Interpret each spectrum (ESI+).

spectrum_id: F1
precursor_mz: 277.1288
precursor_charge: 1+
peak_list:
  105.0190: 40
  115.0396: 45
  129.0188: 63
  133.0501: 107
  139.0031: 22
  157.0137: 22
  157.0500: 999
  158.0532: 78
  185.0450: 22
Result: C12H20O7, seen as [M+H]+. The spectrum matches Triethyl citrate, CCOC(=O)CC(O)(CC(=O)OCC)C(=O)OCC (MSI level 2). Class: Carboxylic acids and derivatives. RT = 8.9 min.
Annotated peaks: 115.0396 = C5H7O3+; 105.0190 = C3H5O4+

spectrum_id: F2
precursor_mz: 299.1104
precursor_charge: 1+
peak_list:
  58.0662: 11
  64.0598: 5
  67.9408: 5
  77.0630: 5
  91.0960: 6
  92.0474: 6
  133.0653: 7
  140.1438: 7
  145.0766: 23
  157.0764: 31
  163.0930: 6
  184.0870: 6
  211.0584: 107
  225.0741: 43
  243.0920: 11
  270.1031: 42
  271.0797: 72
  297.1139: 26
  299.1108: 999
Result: C12H20O7, seen as [M+Na]+; assigned to Triethyl citrate, CCOC(=O)CC(O)(CC(=O)OCC)C(=O)OCC. Class: Carboxylic acids and derivatives. (p = 0.91). RT = 9.6 min.
Annotated peaks: 299.1108 = C12H20NaO7+ precursor; 271.0797 = C10H16NaO7+ (loss of C2H4); 225.0741 = C9H14NaO5+ (loss of C3H6O2); 211.0584 = C8H12NaO5+ (loss of C4H8O2); 133.0653 = C9H9O+
Structure candidates for C12H20O7 [M+Na]+, most likely first: Triethyl citrate, CCOC(=O)CC(O)(CC(=O)OCC)C(=O)OCC: 91%; something else: 9%

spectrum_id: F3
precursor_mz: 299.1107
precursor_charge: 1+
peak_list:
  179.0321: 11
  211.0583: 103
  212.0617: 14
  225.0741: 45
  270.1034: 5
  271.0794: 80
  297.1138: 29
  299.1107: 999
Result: C12H20O7, seen as [M+Na]+; assigned to Triethyl citrate, CCOC(=O)CC(O)(CC(=O)OCC)C(=O)OCC. Class: Carboxylic acids and derivatives. (p = 0.94). RT = 8.4 min.
Annotated peaks: 299.1107 = C12H20NaO7+ precursor; 271.0794 = C10H16NaO7+ (loss of C2H4); 225.0741 = C9H14NaO5+ (loss of C3H6O2); 211.0583 = C8H12NaO5+ (loss of C4H8O2); 179.0321 = C7H8NaO4+
Structure candidates for C12H20O7 [M+Na]+, most likely first: Triethyl citrate, CCOC(=O)CC(O)(CC(=O)OCC)C(=O)OCC: 94%; something else: 6%

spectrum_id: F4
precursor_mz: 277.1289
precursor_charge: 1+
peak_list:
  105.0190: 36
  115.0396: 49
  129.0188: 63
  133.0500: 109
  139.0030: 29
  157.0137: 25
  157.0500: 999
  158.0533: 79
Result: [M+H]+, C12H20O7, CCOC(=O)CC(O)(CC(=O)OCC)C(=O)OCC, Triethyl citrate [level 2]. Belongs to Organic acids and derivatives / Carboxylic acids and derivatives. RT = 8.5 min.
Annotated peaks: 115.0396 = C5H7O3+; 105.0190 = C3H5O4+

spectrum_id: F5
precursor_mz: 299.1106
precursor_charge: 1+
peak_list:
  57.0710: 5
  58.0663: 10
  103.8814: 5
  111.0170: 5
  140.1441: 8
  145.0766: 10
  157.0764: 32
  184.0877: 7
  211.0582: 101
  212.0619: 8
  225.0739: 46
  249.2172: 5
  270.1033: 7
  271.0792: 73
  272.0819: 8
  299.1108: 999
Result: C12H20O7, seen as [M+Na]+; assigned to Triethyl citrate, CCOC(=O)CC(O)(CC(=O)OCC)C(=O)OCC. Class: Carboxylic acids and derivatives. (p = 0.94). RT = 10.0 min.
Annotated peaks: 299.1108 = C12H20NaO7+ precursor; 271.0792 = C10H16NaO7+ (loss of C2H4); 225.0739 = C9H14NaO5+ (loss of C3H6O2); 211.0582 = C8H12NaO5+ (loss of C4H8O2); 57.0710 = C4H9+
Structure candidates for C12H20O7 [M+Na]+, most likely first: Triethyl citrate, CCOC(=O)CC(O)(CC(=O)OCC)C(=O)OCC: 94%; something else: 6%

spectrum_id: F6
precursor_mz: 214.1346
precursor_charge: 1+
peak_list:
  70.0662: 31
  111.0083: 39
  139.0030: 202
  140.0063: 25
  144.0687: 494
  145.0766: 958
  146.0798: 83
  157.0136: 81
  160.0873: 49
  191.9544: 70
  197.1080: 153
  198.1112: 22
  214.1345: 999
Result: C13H16N3+; most likely C13H15N3 as [M+H]+. No structure assigned. (p = 0.99). RT = 8.8 min.
Annotated peaks: 214.1345 = C13H16N3+ precursor; 197.1080 = C13H13N2+ (loss of NH3); 160.0873 = C9H10N3+ (loss of C4H6); 145.0766 = C9H9N2+ (loss of C4H7N); 144.0687 = C9H8N2+•

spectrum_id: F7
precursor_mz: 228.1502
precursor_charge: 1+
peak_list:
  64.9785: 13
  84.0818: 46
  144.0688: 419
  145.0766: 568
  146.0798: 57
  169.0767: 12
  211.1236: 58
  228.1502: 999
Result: C14H18N3+; most likely C14H17N3 as [M+H]+. No structure assigned. Class: Quinolines and derivatives. (p = 0.99). RT = 9.5 min.
Annotated peaks: 228.1502 = C14H18N3+ precursor; 211.1236 = C14H15N2+ (loss of NH3); 145.0766 = C9H9N2+ (loss of C5H9N); 144.0688 = C9H8N2+•; 84.0818 = C5H10N+

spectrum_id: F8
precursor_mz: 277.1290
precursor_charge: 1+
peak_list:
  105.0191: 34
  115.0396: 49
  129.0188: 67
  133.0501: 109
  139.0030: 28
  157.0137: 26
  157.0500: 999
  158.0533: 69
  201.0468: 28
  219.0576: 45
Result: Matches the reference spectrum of Triethyl citrate. Formula C12H20O7, ion [M+H]+, structure CCOC(=O)CC(O)(CC(=O)OCC)C(=O)OCC. Belongs to Organic acids and derivatives > Carboxylic acids and derivatives. RT = 11.4 min.
Annotated peaks: 115.0396 = C5H7O3+; 105.0191 = C3H5O4+

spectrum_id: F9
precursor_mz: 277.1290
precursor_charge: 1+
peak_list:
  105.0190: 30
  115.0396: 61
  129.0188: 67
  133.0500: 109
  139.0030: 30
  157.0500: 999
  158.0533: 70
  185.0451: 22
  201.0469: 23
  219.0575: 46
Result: Neutral formula C12H20O7 ([M+H]+); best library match Triethyl citrate, SMILES CCOC(=O)CC(O)(CC(=O)OCC)C(=O)OCC. (Carboxylic acids and derivatives). RT = 11.2 min.
Annotated peaks: 115.0396 = C5H7O3+; 105.0190 = C3H5O4+

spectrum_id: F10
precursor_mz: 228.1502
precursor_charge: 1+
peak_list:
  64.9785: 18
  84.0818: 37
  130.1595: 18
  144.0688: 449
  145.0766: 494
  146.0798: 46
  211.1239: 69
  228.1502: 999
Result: C14H18N3+; most likely C14H17N3 as [M+H]+. No structure assigned. Class: Quinolines and derivatives. (p = 0.99). RT = 9.7 min.
Annotated peaks: 228.1502 = C14H18N3+ precursor; 211.1239 = C14H15N2+ (loss of NH3); 145.0766 = C9H9N2+ (loss of C5H9N); 144.0688 = C9H8N2+•; 84.0818 = C5H10N+

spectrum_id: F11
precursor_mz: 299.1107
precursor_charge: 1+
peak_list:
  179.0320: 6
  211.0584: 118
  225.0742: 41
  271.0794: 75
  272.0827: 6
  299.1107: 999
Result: C12H20O7, seen as [M+Na]+; assigned to Triethyl citrate, CCOC(=O)CC(O)(CC(=O)OCC)C(=O)OCC. Class: Carboxylic acids and derivatives. (p = 0.93). RT = 8.0 min.
Annotated peaks: 299.1107 = C12H20NaO7+ precursor; 271.0794 = C10H16NaO7+ (loss of C2H4); 225.0742 = C9H14NaO5+ (loss of C3H6O2); 211.0584 = C8H12NaO5+ (loss of C4H8O2); 179.0320 = C7H8NaO4+
Structure candidates for C12H20O7 [M+Na]+, most likely first: Triethyl citrate, CCOC(=O)CC(O)(CC(=O)OCC)C(=O)OCC: 93%; something else: 7%

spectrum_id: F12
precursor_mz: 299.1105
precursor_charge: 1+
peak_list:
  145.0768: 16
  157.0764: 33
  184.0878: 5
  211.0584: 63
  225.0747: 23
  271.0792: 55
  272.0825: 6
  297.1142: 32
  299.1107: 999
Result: C12H20O7, seen as [M+Na]+; assigned to Triethyl citrate, CCOC(=O)CC(O)(CC(=O)OCC)C(=O)OCC. Class: Carboxylic acids and derivatives. (p = 0.92). RT = 9.3 min.
Annotated peaks: 299.1107 = C12H20NaO7+ precursor; 271.0792 = C10H16NaO7+ (loss of C2H4); 225.0747 = C9H14NaO5+ (loss of C3H6O2); 211.0584 = C8H12NaO5+ (loss of C4H8O2)
Structure candidates for C12H20O7 [M+Na]+, most likely first: Triethyl citrate, CCOC(=O)CC(O)(CC(=O)OCC)C(=O)OCC: 92%; something else: 8%

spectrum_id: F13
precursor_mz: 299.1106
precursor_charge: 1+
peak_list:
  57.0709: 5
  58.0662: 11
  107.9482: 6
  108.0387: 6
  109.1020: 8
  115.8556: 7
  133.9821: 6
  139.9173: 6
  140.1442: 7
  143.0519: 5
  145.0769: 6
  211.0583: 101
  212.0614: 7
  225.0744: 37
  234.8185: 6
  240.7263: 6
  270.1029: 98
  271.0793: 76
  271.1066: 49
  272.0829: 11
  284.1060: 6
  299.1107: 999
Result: C12H20O7, seen as [M+Na]+; assigned to Triethyl citrate, CCOC(=O)CC(O)(CC(=O)OCC)C(=O)OCC. (p = 0.93). RT = 10.5 min.
Annotated peaks: 299.1107 = C12H20NaO7+ precursor; 271.0793 = C10H16NaO7+ (loss of C2H4); 225.0744 = C9H14NaO5+ (loss of C3H6O2); 211.0583 = C8H12NaO5+ (loss of C4H8O2); 109.1020 = C8H13+; 57.0709 = C4H9+
Structure candidates for C12H20O7 [M+Na]+, most likely first: Triethyl citrate, CCOC(=O)CC(O)(CC(=O)OCC)C(=O)OCC: 93%; something else: 7%

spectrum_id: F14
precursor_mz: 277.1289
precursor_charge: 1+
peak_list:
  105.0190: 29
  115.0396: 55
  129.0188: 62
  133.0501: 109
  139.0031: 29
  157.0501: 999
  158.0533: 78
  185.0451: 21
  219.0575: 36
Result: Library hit: Triethyl citrate; C12H20O7; [M+H]+; CCOC(=O)CC(O)(CC(=O)OCC)C(=O)OCC. Compound class: Organic acids and derivatives / Carboxylic acids and derivatives. RT = 11.7 min.
Annotated peaks: 115.0396 = C5H7O3+; 105.0190 = C3H5O4+

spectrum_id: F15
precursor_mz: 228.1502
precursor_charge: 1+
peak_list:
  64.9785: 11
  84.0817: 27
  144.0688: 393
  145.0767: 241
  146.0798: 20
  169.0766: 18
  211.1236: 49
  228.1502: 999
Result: C14H18N3+; most likely C14H17N3 as [M+H]+. No structure assigned. Class: Quinolines and derivatives. (p = 0.99). RT = 9.2 min.
Annotated peaks: 228.1502 = C14H18N3+ precursor; 211.1236 = C14H15N2+ (loss of NH3); 169.0766 = C11H9N2+ (loss of C3H9N); 145.0767 = C9H9N2+ (loss of C5H9N); 144.0688 = C9H8N2+•; 84.0817 = C5H10N+

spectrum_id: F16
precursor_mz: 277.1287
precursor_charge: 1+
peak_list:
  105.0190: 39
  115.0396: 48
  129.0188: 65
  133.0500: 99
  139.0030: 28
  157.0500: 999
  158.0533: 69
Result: C12H20O7, seen as [M+H]+. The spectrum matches Triethyl citrate, CCOC(=O)CC(O)(CC(=O)OCC)C(=O)OCC (MSI level 2). Belongs to Organic acids and derivatives > Carboxylic acids and derivatives. RT = 8.2 min.
Annotated peaks: 115.0396 = C5H7O3+; 105.0190 = C3H5O4+

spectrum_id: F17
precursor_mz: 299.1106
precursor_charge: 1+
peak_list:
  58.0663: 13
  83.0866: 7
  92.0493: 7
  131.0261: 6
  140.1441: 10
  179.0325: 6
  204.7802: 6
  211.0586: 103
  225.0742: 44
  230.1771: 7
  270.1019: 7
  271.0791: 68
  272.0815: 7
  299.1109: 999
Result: C12H20O7, seen as [M+Na]+; assigned to Triethyl citrate, CCOC(=O)CC(O)(CC(=O)OCC)C(=O)OCC. Class: Carboxylic acids and derivatives. (p = 0.93). RT = 10.7 min.
Annotated peaks: 299.1109 = C12H20NaO7+ precursor; 225.0742 = C9H14NaO5+ (loss of C3H6O2); 211.0586 = C8H12NaO5+ (loss of C4H8O2); 179.0325 = C7H8NaO4+; 83.0866 = C6H11+
Structure candidates for C12H20O7 [M+Na]+, most likely first: Triethyl citrate, CCOC(=O)CC(O)(CC(=O)OCC)C(=O)OCC: 93%; something else: 7%

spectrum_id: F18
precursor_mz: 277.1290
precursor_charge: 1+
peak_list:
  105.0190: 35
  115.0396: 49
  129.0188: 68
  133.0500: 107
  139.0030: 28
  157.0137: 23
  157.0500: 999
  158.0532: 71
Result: [M+H]+, C12H20O7, CCOC(=O)CC(O)(CC(=O)OCC)C(=O)OCC, Triethyl citrate [level 2]. Belongs to Organic acids and derivatives / Carboxylic acids and derivatives. RT = 8.3 min.
Annotated peaks: 115.0396 = C5H7O3+; 105.0190 = C3H5O4+

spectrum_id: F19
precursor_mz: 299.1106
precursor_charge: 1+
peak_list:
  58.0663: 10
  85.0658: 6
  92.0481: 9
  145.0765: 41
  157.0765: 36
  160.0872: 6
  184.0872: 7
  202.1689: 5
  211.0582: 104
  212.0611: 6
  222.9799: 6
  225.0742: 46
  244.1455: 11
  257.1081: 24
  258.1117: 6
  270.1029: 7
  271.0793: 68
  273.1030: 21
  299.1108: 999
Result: C12H20O7, seen as [M+Na]+; assigned to Triethyl citrate, CCOC(=O)CC(O)(CC(=O)OCC)C(=O)OCC. Class: Carboxylic acids and derivatives. (p = 0.92). RT = 9.8 min.
Annotated peaks: 299.1108 = C12H20NaO7+ precursor; 271.0793 = C10H16NaO7+ (loss of C2H4); 225.0742 = C9H14NaO5+ (loss of C3H6O2); 211.0582 = C8H12NaO5+ (loss of C4H8O2); 85.0658 = C5H9O+
Structure candidates for C12H20O7 [M+Na]+, most likely first: Triethyl citrate, CCOC(=O)CC(O)(CC(=O)OCC)C(=O)OCC: 92%; something else: 8%

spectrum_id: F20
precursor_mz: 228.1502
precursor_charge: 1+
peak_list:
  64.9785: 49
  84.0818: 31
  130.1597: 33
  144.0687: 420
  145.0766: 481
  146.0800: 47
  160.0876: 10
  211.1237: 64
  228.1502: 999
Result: C14H18N3+; most likely C14H17N3 as [M+H]+. No structure assigned. Class: Quinolines and derivatives. (p = 0.99). RT = 9.9 min.
Annotated peaks: 228.1502 = C14H18N3+ precursor; 211.1237 = C14H15N2+ (loss of NH3); 145.0766 = C9H9N2+ (loss of C5H9N); 144.0687 = C9H8N2+•; 84.0818 = C5H10N+

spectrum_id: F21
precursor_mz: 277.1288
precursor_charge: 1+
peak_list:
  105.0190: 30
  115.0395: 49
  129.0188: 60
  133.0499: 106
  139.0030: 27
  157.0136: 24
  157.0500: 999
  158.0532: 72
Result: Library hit: Triethyl citrate; C12H20O7; [M+H]+; CCOC(=O)CC(O)(CC(=O)OCC)C(=O)OCC. (Carboxylic acids and derivatives). RT = 8.7 min.
Annotated peaks: 115.0395 = C5H7O3+; 105.0190 = C3H5O4+

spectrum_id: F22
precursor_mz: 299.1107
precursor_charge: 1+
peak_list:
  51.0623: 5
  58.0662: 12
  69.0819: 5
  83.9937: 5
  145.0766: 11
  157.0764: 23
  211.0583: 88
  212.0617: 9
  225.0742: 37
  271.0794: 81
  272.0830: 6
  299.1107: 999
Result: C12H20O7, seen as [M+Na]+; assigned to Triethyl citrate, CCOC(=O)CC(O)(CC(=O)OCC)C(=O)OCC. Class: Carboxylic acids and derivatives. (p = 0.93). RT = 10.2 min.
Annotated peaks: 299.1107 = C12H20NaO7+ precursor; 271.0794 = C10H16NaO7+ (loss of C2H4); 225.0742 = C9H14NaO5+ (loss of C3H6O2); 211.0583 = C8H12NaO5+ (loss of C4H8O2)
Structure candidates for C12H20O7 [M+Na]+, most likely first: Triethyl citrate, CCOC(=O)CC(O)(CC(=O)OCC)C(=O)OCC: 93%; something else: 7%

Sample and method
Species: Homo sapiens
MS platform: Q Exactive
Study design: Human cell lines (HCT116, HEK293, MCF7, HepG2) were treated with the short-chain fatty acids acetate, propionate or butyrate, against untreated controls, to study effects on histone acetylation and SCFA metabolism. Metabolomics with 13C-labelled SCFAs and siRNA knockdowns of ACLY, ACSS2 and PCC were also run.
Sample metadata: material: cultured cells
Data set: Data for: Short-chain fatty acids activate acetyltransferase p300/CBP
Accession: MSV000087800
